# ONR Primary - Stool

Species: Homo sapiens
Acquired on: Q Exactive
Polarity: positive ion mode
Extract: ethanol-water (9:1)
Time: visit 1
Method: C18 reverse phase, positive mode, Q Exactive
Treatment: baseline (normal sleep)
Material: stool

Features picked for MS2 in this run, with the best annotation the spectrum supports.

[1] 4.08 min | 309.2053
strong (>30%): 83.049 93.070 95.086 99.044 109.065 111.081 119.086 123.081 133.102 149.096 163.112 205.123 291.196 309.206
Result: Composition C18H29O4+; not identified further.
Annotated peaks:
- m/z 83.049 C5H7O+
- m/z 93.070 C7H9+
- m/z 95.086 C7H11+
- m/z 99.044 C5H7O2+
- m/z 109.065 C7H9O+
- m/z 111.081 C7H11O+
- m/z 119.086 C9H11+
- m/z 123.081 C8H11O+
- m/z 133.102 C10H13+
- m/z 149.096 C10H13O+
- m/z 163.112 C11H15O+
- m/z 205.123 C13H17O2+
- m/z 291.196 C18H27O3+ loss of H2O
- m/z 309.206 C18H29O4+ (precursor)

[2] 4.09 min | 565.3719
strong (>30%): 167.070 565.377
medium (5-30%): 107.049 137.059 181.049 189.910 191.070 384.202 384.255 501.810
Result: No confident match or formula.

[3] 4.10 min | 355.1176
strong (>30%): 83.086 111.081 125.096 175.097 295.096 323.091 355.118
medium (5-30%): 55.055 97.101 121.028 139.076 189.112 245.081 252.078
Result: C20H19O6+; most likely C20H18O6 as [M+H]+. No structure assigned.
Annotated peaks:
- m/z 55.055 C4H7+
- m/z 83.086 C6H11+
- m/z 111.081 C7H11O+
- m/z 121.028 C7H5O2+
- m/z 125.096 C8H13O+
- m/z 139.076 C8H11O2+
- m/z 245.081 C14H13O4+
- m/z 252.078 C16H12O3+•
- m/z 295.096 C18H15O4+ loss of C2H4O2
- m/z 323.091 C19H15O5+ loss of CH4O
- m/z 355.118 C20H19O6+ (precursor)
